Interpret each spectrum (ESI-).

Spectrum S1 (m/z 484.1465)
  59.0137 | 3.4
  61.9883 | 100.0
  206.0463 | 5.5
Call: Level 4: C21H26NO12-. Collision energy 27.5.
Assigned peaks: 206.0463: C10H8NO4-

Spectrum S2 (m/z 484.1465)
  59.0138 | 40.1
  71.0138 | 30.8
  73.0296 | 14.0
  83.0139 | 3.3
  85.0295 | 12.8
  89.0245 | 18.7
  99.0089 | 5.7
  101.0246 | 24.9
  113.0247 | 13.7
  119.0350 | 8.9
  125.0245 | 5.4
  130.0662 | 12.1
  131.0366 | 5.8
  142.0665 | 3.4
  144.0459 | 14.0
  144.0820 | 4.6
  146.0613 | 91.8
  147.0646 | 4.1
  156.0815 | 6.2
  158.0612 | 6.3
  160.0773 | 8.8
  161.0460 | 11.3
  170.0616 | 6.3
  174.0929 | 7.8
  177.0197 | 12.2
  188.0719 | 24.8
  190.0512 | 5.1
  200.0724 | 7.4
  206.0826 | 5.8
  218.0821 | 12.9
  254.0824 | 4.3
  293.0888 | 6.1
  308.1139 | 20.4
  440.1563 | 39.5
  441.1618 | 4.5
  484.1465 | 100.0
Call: Ion C21H26NO12-, likely [M-H]- of C21H27NO12; structure open. (p = 0.98). Collision energy 27.5.
Assigned peaks: 59.0138: C2H3O2-; 71.0138: C3H3O2-; 73.0296: C3H5O2-; 85.0295: C4H5O2-; 89.0245: C3H5O3-; 99.0089: C4H3O3-; 101.0246: C4H5O3-; 113.0247: C5H5O3-; 119.0350: C4H7O4-; 125.0245: C6H5O3-; 130.0662: C9H8N-; 144.0459: C9H6NO-; 144.0820: C10H10N-; 146.0613: C9H8NO-; 156.0815: C11H10N-; 158.0612: C10H8NO-; 160.0773: C10H10NO-; 161.0460: C6H9O5-; 170.0616: C11H8NO-; 174.0929: C11H12NO-; 177.0197: C9H5O4-; 188.0719: C11H10NO2-; 190.0512: C10H8NO3-; 200.0724: C12H10NO2-; 206.0826: C11H12NO3-; 218.0821: C12H12NO3-; 254.0824: C15H12NO3-; 293.0888: C11H17O9-; 308.1139: C15H18NO6-; 440.1563: C20H26NO10-; 484.1465: C21H26NO12- precursor

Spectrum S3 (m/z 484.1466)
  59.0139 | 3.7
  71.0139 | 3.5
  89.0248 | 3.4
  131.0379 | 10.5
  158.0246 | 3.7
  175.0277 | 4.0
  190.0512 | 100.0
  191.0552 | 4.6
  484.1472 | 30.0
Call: Ion C21H26NO12-, likely [M-H]- of C21H27NO12; structure open. (p = 0.73). Collision energy 27.5.
Assigned peaks: 131.0379: C8H5NO-•; 190.0512: C10H8NO3-; 484.1472: C21H26NO12- precursor

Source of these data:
Study organism: Clematis chinensis
Mass spectrometer: Q Exactive
Title: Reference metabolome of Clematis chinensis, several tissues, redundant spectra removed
